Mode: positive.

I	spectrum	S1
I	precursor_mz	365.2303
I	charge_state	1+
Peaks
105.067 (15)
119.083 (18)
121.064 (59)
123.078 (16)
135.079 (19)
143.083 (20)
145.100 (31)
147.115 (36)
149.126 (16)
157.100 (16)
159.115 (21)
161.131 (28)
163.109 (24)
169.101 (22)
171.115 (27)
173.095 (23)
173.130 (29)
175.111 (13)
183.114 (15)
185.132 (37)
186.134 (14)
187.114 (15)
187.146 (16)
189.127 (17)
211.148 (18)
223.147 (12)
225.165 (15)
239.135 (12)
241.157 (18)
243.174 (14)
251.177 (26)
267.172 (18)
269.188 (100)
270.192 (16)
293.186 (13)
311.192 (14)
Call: Main product ions: 269.188 C19H25O+, 185.132 C14H17+, 147.115 C11H15+, 121.064 C8H9O+. Composition C21H33O5+; not identified further. Estimated probability 1.00. Retention 223 s.

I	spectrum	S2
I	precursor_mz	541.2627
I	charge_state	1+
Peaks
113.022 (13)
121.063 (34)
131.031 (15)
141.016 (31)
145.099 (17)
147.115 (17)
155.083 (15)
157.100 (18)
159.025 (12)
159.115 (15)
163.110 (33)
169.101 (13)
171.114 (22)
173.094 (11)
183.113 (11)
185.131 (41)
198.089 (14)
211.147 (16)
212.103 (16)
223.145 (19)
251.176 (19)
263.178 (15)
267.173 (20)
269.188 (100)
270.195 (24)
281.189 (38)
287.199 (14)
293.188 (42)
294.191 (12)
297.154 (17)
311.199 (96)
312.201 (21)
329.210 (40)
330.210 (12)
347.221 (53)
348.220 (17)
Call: Fragments: 347.221 C21H31O4+, 311.199 C21H27O2+, 293.188 C21H25O+, 269.188 C19H25O+. C27H41O11+; most likely C27H40O11 as [M+H]+. No structure assigned. Estimated probability 0.92. Retention 222 s.

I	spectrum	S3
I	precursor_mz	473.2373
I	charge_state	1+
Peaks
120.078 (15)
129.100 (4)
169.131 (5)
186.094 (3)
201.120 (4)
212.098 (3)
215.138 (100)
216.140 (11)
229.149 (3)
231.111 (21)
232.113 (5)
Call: Fragments: 231.111 C13H15N2O2+, 215.138 C10H19N2O3+. Composition C24H33N4O6+; not identified further. Estimated probability 0.93. Retention 215 s.

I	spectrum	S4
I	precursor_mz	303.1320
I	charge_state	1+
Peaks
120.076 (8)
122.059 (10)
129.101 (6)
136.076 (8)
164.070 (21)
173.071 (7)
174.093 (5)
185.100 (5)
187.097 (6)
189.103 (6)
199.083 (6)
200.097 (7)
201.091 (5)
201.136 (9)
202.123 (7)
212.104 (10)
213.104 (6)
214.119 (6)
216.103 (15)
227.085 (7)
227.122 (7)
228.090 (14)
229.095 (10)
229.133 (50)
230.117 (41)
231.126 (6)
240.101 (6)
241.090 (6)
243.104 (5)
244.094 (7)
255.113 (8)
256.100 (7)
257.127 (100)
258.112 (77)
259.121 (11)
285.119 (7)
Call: Fragment formulas: 258.112 C15H16NO3+, 257.127 C15H17N2O2+, 229.133 C14H17N2O+. Composition C16H19N2O4+; not identified further. Estimated probability 0.98. Retention 209 s.

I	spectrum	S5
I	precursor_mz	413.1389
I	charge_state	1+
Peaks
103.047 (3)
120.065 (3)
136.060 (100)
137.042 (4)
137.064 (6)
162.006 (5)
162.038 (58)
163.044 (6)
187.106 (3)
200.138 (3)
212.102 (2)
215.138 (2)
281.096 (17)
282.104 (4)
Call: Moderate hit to N6-Threonylcarbamoyladenosine, CC(O)C(NC(=O)Nc1ncnc2c1ncn2C1OC(CO)C(O)C1O)C(=O)O; C15H20N6O8 as [M+H]+. The formula is firmer than the structure. Retention 142 s.

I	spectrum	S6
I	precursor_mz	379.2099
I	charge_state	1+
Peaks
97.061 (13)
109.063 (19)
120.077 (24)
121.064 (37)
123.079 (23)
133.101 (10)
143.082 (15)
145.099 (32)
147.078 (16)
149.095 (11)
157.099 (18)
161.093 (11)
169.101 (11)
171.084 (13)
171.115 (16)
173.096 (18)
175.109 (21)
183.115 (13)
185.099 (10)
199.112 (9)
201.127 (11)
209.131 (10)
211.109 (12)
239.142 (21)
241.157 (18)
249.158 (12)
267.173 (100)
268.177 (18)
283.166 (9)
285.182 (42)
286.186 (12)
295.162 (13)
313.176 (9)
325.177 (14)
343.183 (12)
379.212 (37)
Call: Fragments: 285.182 C19H25O2+, 267.173 C19H23O+, 121.064 C8H9O+. Tentative: 18-hydroxycortisol (C21H30O6, [M+H]+), CC12CCC(=O)C=C1CCC1C2C(O)CC2(CO)C1CCC2(O)C(=O)CO, or a close isomer. Retention 211 s.

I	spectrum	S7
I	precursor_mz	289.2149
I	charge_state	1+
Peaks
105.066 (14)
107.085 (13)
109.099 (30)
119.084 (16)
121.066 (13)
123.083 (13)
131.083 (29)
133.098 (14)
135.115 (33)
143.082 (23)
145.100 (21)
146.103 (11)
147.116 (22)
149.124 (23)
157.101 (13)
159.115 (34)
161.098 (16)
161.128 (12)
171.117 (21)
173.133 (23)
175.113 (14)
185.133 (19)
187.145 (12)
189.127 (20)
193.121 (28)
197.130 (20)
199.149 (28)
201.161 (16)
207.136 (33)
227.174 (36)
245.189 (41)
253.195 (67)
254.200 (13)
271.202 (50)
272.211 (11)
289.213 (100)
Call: Main product ions: 271.202 C19H27O+, 253.195 C19H25+, 245.189 C17H25O+, 159.115 C12H15+. Composition C19H29O2+; not identified further. Estimated probability 0.99. Retention 234 s.

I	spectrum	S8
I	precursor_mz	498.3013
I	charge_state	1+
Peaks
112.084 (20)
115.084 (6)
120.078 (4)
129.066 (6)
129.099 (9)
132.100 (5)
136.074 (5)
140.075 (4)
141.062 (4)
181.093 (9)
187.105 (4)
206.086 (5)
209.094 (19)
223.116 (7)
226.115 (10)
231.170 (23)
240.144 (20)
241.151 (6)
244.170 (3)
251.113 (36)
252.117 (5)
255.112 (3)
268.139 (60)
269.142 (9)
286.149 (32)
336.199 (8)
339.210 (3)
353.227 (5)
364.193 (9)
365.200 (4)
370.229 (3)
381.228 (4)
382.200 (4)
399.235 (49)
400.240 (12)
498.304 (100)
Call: Fragment formulas: 268.139 C11H18N5O3+, 251.113 C11H15N4O3+. C22H40N7O6+; most likely C22H39N7O6 as [M+H]+. No structure assigned. Estimated probability 0.96. Retention 165 s.
Candidates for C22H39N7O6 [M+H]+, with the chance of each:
- CC(C)CC(NC(=O)C(CCCNC(=N)N)NC(=O)C1CCC(=O)N1)C(=O)NC(C(=O)O)C(C)C (in silico): 0.12
- CCC(C)C(NC(=O)C(CCCNC(=N)N)NC(=O)C1CCC(=O)N1)C(=O)NC(C(=O)O)C(C)C (in silico): 0.05
- something else: 0.83

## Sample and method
Source given for the study: animalia
Acquired on: maXis
Preparation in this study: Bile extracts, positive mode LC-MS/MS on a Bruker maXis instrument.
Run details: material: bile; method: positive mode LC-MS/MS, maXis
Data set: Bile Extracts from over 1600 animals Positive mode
Tags: Bile Acids, Animals, Bile Salts
Repository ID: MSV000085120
